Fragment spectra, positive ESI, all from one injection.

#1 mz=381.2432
67.0551,"83" "C5H7+" / 76.0257,"62" / 79.0551,"87" "C6H7+" / 81.0707,"86" "C6H9+" / 87.0084,"90" "C3H3O3+" / 91.0549,"432" "C7H7+" / 93.0705,"87" "C7H9+" / 95.0499,"82" "C6H7O+" / 96.9556,"54" / 103.0549,"401" "C8H7+" / 107.0497,"58" "C7H7O+" / 107.0859,"56" "C8H11+" / 110.0720,"215" / 115.0770,"56" / 119.0497,"600" "C8H7O+" / 119.0866,"63" "C9H11+" / 121.0655,"127" "C8H9O+" / 123.0447,"115" "C7H7O2+" / 137.0603,"125" "C8H9O2+" / 145.1017,"266" "C11H13+" / 147.0444,"440" "C9H7O2+" / 149.0602,"58" "C9H9O2+" / 156.0772,"122" / 157.0807,"79" / 165.0553,"69" "C9H9O3+" / 203.9367,"58" / 297.1487,"110" / 381.2437,"1000" "C25H33O3+ (precursor)"
Best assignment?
Composition C25H33O3+; not identified further. Estimated probability 0.99. Retention 15.5 min.

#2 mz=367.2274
67.0551,"558" "C5H7+" / 79.0551,"383" "C6H7+" / 81.0707,"701" "C6H9+" / 91.0550,"496" "C7H7+" / 93.0706,"410" "C7H9+" / 95.0862,"313" "C7H11+" / 105.0706,"715" "C8H9+" / 107.0496,"215" "C7H7O+" / 107.0862,"502" "C8H11+" / 109.1019,"645" "C8H13+" / 117.0704,"581" "C9H9+" / 129.0704,"499" "C10H9+" / 131.0496,"339" "C9H7O+" / 131.0862,"394" "C10H11+" / 133.0651,"328" "C9H9O+" / 133.1016,"1000" "C10H13+" / 143.0860,"283" "C11H11+" / 151.1120,"227" "C10H15O+" / 155.0860,"710" "C12H11+" / 165.0704,"221" "C13H9+" / 171.1173,"294" "C13H15+" / 181.1015,"233" "C14H13+" / 183.0814,"718" "C13H11O+" / 199.1126,"297" "C14H15O+" / 201.0916,"468" "C13H13O2+" / 256.1832,"619" "C18H24O+•" / 349.2169,"401" "C24H29O2+ (H2O lost)" / 367.2278,"576" "C24H31O3+ (precursor)"
Annotation?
Composition C24H31O3+; not identified further. Estimated probability 1.00. Retention 15.5 min.

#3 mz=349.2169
67.0551,"105" "C5H7+" / 81.0707,"188" "C6H9+" / 91.0550,"151" "C7H7+" / 93.0706,"77" "C7H9+" / 95.0862,"131" "C7H11+" / 105.0705,"248" "C8H9+" / 107.0863,"181" "C8H11+" / 129.0704,"154" "C10H9+" / 131.0860,"138" "C10H11+" / 133.1016,"136" "C10H13+" / 147.1175,"73" "C11H15+" / 153.0706,"67" "C12H9+" / 155.0862,"303" "C12H11+" / 167.0860,"143" "C13H11+" / 169.1019,"135" "C13H13+" / 173.1334,"70" "C13H17+" / 181.1017,"144" "C14H13+" / 183.0809,"459" "C13H11O+" / 183.1175,"124" "C14H15+" / 193.1019,"138" "C15H13+" / 195.1176,"162" "C15H15+" / 199.1125,"67" "C14H15O+" / 209.1325,"75" "C16H17+" / 237.1644,"125" "C18H21+" / 238.1713,"66" / 239.1078,"210" "C16H15O2+" / 331.2066,"215" "C24H27O+ (H2O lost)" / 349.2171,"1000" "C24H29O2+ (precursor)"
What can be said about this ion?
Composition C24H29O2+; not identified further. Estimated probability 0.99. Retention 15.5 min.

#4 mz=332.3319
58.0661,"147" "C3H8N+" / 91.0550,"412" "C7H7+" / 136.1128,"9" / 240.2692,"219" "C16H34N+ (C7H8 lost)" / 332.3320,"1000" "C23H42N+ (precursor)"
Identity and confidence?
[M]+ of C23H42N: Benzyl-dimethyl-tetradecylammonium, CCCCCCCCCCCCCC[N+](C)(C)Cc1ccccc1, or an isomer much like it. Likely class: Benzene and substituted derivatives. Estimated probability 0.97. Retention 15.6 min.
Structure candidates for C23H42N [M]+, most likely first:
  0.97 Benzyl-dimethyl-tetradecylammonium, CCCCCCCCCCCCCC[N+](C)(C)Cc1ccccc1
  0.03 other

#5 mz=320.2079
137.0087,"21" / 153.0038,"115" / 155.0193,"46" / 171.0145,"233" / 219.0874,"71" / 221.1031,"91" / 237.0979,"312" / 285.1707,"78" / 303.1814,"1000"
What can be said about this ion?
Unassigned. Retention 15.7 min.

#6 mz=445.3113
81.0707,"162" "C6H9+" / 93.0706,"308" "C7H9+" / 95.0863,"417" "C7H11+" / 105.0705,"174" "C8H9+" / 107.0862,"389" "C8H11+" / 109.1018,"267" "C8H13+" / 119.0862,"216" "C9H11+" / 121.1019,"275" "C9H13+" / 125.0603,"160" "C7H9O2+" / 131.0860,"148" "C10H11+" / 133.1017,"201" "C10H13+" / 135.1173,"190" "C10H15+" / 145.1017,"379" "C11H13+" / 147.1173,"174" "C11H15+" / 157.1016,"150" "C12H13+" / 159.1173,"320" "C12H15+" / 171.1175,"227" "C13H15+" / 173.1331,"157" "C13H17+" / 183.1175,"227" "C14H15+" / 185.1332,"235" "C14H17+" / 195.1175,"187" "C15H15+" / 197.1332,"262" "C15H17+" / 199.1488,"156" "C15H19+" / 209.1330,"208" "C16H17+" / 211.1489,"197" "C16H19+" / 223.1487,"149" "C17H19+" / 249.1644,"146" "C19H21+" / 445.3114,"1000" "C31H41O2+ (precursor)"
What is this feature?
Best ion formula, uncertain: C31H41O2+. Estimated probability 0.55. Retention 15.8 min.

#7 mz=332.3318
58.0661,"160" "C3H8N+" / 91.0550,"493" "C7H7+" / 240.2693,"250" "C16H34N+ (C7H8 lost)" / 332.3321,"1000" "C23H42N+ (precursor)"
What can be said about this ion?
[M]+ of C23H42N: Benzyl-dimethyl-tetradecylammonium, CCCCCCCCCCCCCC[N+](C)(C)Cc1ccccc1, or an isomer much like it. Likely class: Benzene and substituted derivatives. Estimated probability 0.97. Retention 15.9 min.
Structure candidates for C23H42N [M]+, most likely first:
  0.97 Benzyl-dimethyl-tetradecylammonium, CCCCCCCCCCCCCC[N+](C)(C)Cc1ccccc1
  0.03 other

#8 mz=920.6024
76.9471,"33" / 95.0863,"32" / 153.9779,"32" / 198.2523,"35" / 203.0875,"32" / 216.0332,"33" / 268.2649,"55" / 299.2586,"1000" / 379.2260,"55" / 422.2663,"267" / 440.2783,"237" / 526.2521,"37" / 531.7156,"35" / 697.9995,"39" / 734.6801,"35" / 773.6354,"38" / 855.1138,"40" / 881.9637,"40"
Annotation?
Unassigned. Retention 16.0 min.

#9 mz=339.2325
93.0706,"158" "C7H9+" / 95.0864,"240" "C7H11+" / 105.0706,"117" "C8H9+" / 107.0862,"273" "C8H11+" / 119.0864,"138" "C9H11+" / 125.0604,"211" "C7H9O2+" / 131.0859,"158" "C10H11+" / 133.1017,"142" "C10H13+" / 143.0861,"183" "C11H11+" / 145.1016,"314" "C11H13+" / 147.1174,"115" "C11H15+" / 157.1015,"150" "C12H13+" / 159.1174,"210" "C12H15+" / 171.1175,"177" "C13H15+" / 173.1331,"128" "C13H17+" / 183.1176,"144" "C14H15+" / 185.1332,"375" "C14H17+" / 187.1487,"202" "C14H19+" / 197.1329,"144" "C15H17+" / 199.1487,"228" "C15H19+" / 201.1647,"138" "C15H21+" / 211.1487,"226" "C16H19+" / 213.1643,"207" "C16H21+" / 225.1643,"313" "C17H21+" / 226.1723,"208" "C17H22+•" / 227.1800,"172" "C17H23+" / 293.2268,"179" "C22H29+ (CH2O2 lost)" / 339.2330,"1000" "C23H31O2+ (precursor)"
What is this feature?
Composition C23H31O2+; not identified further. Estimated probability 0.98. Retention 16.0 min.

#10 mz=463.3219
67.0551,"309" "C5H7+" / 81.0707,"454" "C6H9+" / 89.0605,"266" / 93.0706,"626" "C7H9+" / 95.0863,"1000" "C7H11+" / 105.0705,"461" "C8H9+" / 107.0862,"849" "C8H11+" / 109.1018,"419" "C8H13+" / 119.0861,"455" "C9H11+" / 121.0653,"274" "C8H9O+" / 121.1018,"572" "C9H13+" / 131.0860,"308" "C10H11+" / 133.1015,"531" "C10H13+" / 145.1017,"656" "C11H13+" / 147.1173,"373" "C11H15+" / 157.1017,"296" "C12H13+" / 159.1173,"437" "C12H15+" / 169.1016,"263" "C13H13+" / 171.1171,"403" "C13H15+" / 173.1330,"293" "C13H17+" / 183.1176,"472" "C14H15+" / 185.1331,"463" "C14H17+" / 195.1177,"303" "C15H15+" / 197.1331,"403" "C15H17+" / 199.1484,"275" "C15H19+" / 209.1333,"339" "C16H17+" / 211.1489,"336" "C16H19+" / 445.3118,"392" "C31H41O2+ (H2O lost)"
Annotation?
Best ion formula, uncertain: C31H43O3+. Estimated probability 0.81. Retention 16.1 min.

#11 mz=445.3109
67.0551,"105" "C5H7+" / 81.0707,"150" "C6H9+" / 93.0706,"270" "C7H9+" / 95.0861,"289" "C7H11+" / 105.0704,"105" "C8H9+" / 107.0862,"280" "C8H11+" / 109.1018,"257" "C8H13+" / 111.0446,"99" "C6H7O2+" / 119.0861,"201" "C9H11+" / 121.1018,"264" "C9H13+" / 133.1017,"163" "C10H13+" / 135.1173,"205" "C10H15+" / 145.1016,"329" "C11H13+" / 147.1173,"121" "C11H15+" / 157.1017,"137" "C12H13+" / 159.1173,"204" "C12H15+" / 171.1172,"166" "C13H15+" / 173.1333,"112" "C13H17+" / 183.1176,"190" "C14H15+" / 185.1332,"163" "C14H17+" / 195.1174,"133" "C15H15+" / 197.1330,"173" "C15H17+" / 199.1484,"141" "C15H19+" / 209.1331,"161" "C16H17+" / 211.1485,"147" "C16H19+" / 223.1489,"125" "C17H19+" / 237.1646,"104" "C18H21+" / 445.3116,"1000" "C31H41O2+ (precursor)"
Best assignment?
Best ion formula, uncertain: C31H41O2+. Estimated probability 0.55. Retention 16.1 min.

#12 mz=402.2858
55.0553,"21" / 69.0708,"24" / 79.0550,"22" / 83.0864,"37" / 84.0452,"433" "C4H6NO+" / 97.1018,"40" "C7H13+" / 102.0556,"288" "C4H8NO2+" / 107.0862,"27" / 121.1014,"29" / 128.1234,"23" / 128.1529,"25" / 130.0504,"1000" "C5H8NO3+" / 130.9265,"20" / 136.0367,"23" / 148.0609,"933" "C5H10NO4+" / 173.1743,"25" / 195.0304,"24" / 219.2112,"44" "C16H27+" / 283.2632,"124" / 384.2753,"132" "C21H38NO5+ (H2O lost)"
Annotation?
Likely formula C21H39NO6 ([M+H]+, ion C21H40NO6+). Likely class: Carboxylic acids and derivatives. Estimated probability 0.99. Retention 16.1 min.
Structure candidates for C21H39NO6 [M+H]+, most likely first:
  0.11 3-hydroxyhexadecanoyl glutamic acid, CCCCCCCCCCCCCC(O)CC(=O)NC(CCC(=O)O)C(=O)O (in silico)
  0.09 2-(16-hydroxyhexadecanoylamino)pentanedioic acid, O=C(O)CCC(NC(=O)CCCCCCCCCCCCCCCO)C(=O)O
  0.80 other

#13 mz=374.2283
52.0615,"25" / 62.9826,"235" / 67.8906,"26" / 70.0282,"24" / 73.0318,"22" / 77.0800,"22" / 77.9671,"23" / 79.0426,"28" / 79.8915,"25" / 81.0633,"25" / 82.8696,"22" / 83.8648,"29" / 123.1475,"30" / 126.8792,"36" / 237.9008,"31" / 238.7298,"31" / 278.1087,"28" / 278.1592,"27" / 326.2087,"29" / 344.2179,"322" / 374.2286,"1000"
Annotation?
No confident match or formula. Retention 16.3 min.

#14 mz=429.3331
56.9559,"28" / 70.0931,"25" / 71.9232,"31" / 86.0972,"1000" "C5H12N+" / 91.9028,"28" / 94.8653,"33" / 132.1024,"921" "C6H14NO2+" / 135.9106,"31" / 143.1184,"256" "C7H15N2O+" / 148.0610,"56" "C5H10NO4+" / 189.1239,"260" "C8H17N2O3+" / 223.2061,"57" "C15H27O+" / 252.2333,"212" "C16H30NO+" / 270.2433,"258" "C16H32NO2+" / 298.2384,"305" "C17H32NO3+" / 317.3124,"32" / 372.7754,"30"
Best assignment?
Likely formula C23H44N2O5 ([M+H]+, ion C23H45N2O5+). Likely class: Carboxylic acids and derivatives. Estimated probability 0.99. Retention 16.3 min.

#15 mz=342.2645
55.9794,"23" / 60.0453,"254" "C2H6NO+" / 67.0551,"33" / 81.0707,"31" / 83.0863,"29" / 88.0402,"119" "C3H6NO2+" / 95.0864,"32" / 106.0505,"1000" "C3H8NO3+" / 107.0862,"40" "C8H11+" / 121.1018,"114" "C9H13+" / 135.1172,"59" "C10H15+" / 219.2106,"24" / 237.2215,"27" / 239.8172,"25" / 313.1271,"27" / 315.6934,"26" / 342.2652,"183" "C19H36NO4+ (precursor)"
Which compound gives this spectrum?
Composition C19H36NO4+; not identified further. Likely class: Carboxylic acids and derivatives. Estimated probability 1.00. Retention 16.4 min.

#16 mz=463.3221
69.0708,"288" "C5H9+" / 81.0707,"464" "C6H9+" / 93.0706,"608" "C7H9+" / 95.0862,"838" "C7H11+" / 105.0705,"404" "C8H9+" / 107.0862,"518" "C8H11+" / 109.1018,"396" "C8H13+" / 119.0862,"417" "C9H11+" / 121.1017,"412" "C9H13+" / 131.0861,"297" "C10H11+" / 133.1016,"515" "C10H13+" / 135.1173,"357" "C10H15+" / 145.1016,"563" "C11H13+" / 147.1171,"385" "C11H15+" / 159.1172,"521" "C12H15+" / 161.1331,"307" "C12H17+" / 171.1175,"535" "C13H15+" / 183.1176,"462" "C14H15+" / 185.1331,"436" "C14H17+" / 187.1486,"305" "C14H19+" / 197.1330,"358" "C15H17+" / 199.1488,"295" "C15H19+" / 209.1331,"281" "C16H17+" / 211.1490,"367" "C16H19+" / 225.1643,"283" "C17H21+" / 307.2428,"540" "C23H31+" / 349.2533,"269" "C25H33O+" / 463.3228,"1000" "C31H43O3+ (precursor)"
Identity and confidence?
Best ion formula, uncertain: C31H43O3+. Estimated probability 0.81. Retention 16.4 min.

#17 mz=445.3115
81.0707,"172" "C6H9+" / 93.0706,"200" "C7H9+" / 95.0862,"330" "C7H11+" / 105.0706,"182" "C8H9+" / 107.0863,"202" "C8H11+" / 109.1017,"134" "C8H13+" / 119.0861,"258" "C9H11+" / 121.1019,"163" "C9H13+" / 131.0861,"154" "C10H11+" / 133.1016,"185" "C10H13+" / 135.1172,"146" "C10H15+" / 139.0758,"111" "C8H11O2+" / 145.1018,"280" "C11H13+" / 147.1172,"180" "C11H15+" / 157.1016,"115" "C12H13+" / 159.1172,"156" "C12H15+" / 171.1172,"153" "C13H15+" / 173.1332,"116" "C13H17+" / 183.1172,"172" "C14H15+" / 185.1329,"177" "C14H17+" / 195.1174,"129" "C15H15+" / 197.1331,"132" "C15H17+" / 199.1486,"108" "C15H19+" / 209.1330,"126" "C16H17+" / 223.1487,"103" "C17H19+" / 237.1646,"145" "C18H21+" / 293.2277,"92" "C22H29+" / 445.3112,"1000" "C31H41O2+ (precursor)"
Identity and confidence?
Best ion formula, uncertain: C31H41O2+. Estimated probability 0.55. Retention 16.5 min.

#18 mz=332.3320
58.0661,"171" "C3H8N+" / 91.0550,"478" "C7H7+" / 240.2691,"299" "C16H34N+ (C7H8 lost)" / 332.3319,"1000" "C23H42N+ (precursor)"
Annotation?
[M]+ of C23H42N: Benzyl-dimethyl-tetradecylammonium, CCCCCCCCCCCCCC[N+](C)(C)Cc1ccccc1, or an isomer much like it. Likely class: Benzene and substituted derivatives. Estimated probability 0.97. Retention 16.6 min.
Structure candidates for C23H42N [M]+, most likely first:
  0.97 Benzyl-dimethyl-tetradecylammonium, CCCCCCCCCCCCCC[N+](C)(C)Cc1ccccc1
  0.03 other

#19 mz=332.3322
58.0660,"115" "C3H8N+" / 91.0549,"303" "C7H7+" / 240.2692,"198" "C16H34N+ (C7H8 lost)" / 332.3319,"1000" "C23H42N+ (precursor)"
Which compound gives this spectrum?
[M]+ of C23H42N: Benzyl-dimethyl-tetradecylammonium, CCCCCCCCCCCCCC[N+](C)(C)Cc1ccccc1, or an isomer much like it. Likely class: Benzene and substituted derivatives. Estimated probability 0.97. Retention 16.9 min.
Structure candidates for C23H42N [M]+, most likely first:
  0.97 Benzyl-dimethyl-tetradecylammonium, CCCCCCCCCCCCCC[N+](C)(C)Cc1ccccc1
  0.03 other

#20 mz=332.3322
58.0661,"255" "C3H8N+" / 91.0550,"595" "C7H7+" / 240.2692,"289" "C16H34N+ (C7H8 lost)" / 332.3319,"1000" "C23H42N+ (precursor)"
Identity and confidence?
[M]+ of C23H42N: Benzyl-dimethyl-tetradecylammonium, CCCCCCCCCCCCCC[N+](C)(C)Cc1ccccc1, or an isomer much like it. Likely class: Benzene and substituted derivatives. Estimated probability 0.97. Retention 17.3 min.
Structure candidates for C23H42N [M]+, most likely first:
  0.97 Benzyl-dimethyl-tetradecylammonium, CCCCCCCCCCCCCC[N+](C)(C)Cc1ccccc1
  0.03 other

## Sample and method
Organism or sample type: Bacillus amyloliquefaciens
Mass spectrometer: Q Exactive
Preparation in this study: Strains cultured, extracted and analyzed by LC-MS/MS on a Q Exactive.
Strain: GZYCT-4
Study: Tiny Earth JGI strains Batch 1
Keywords: Tiny Earth, JGI, Antibiotic Discovery
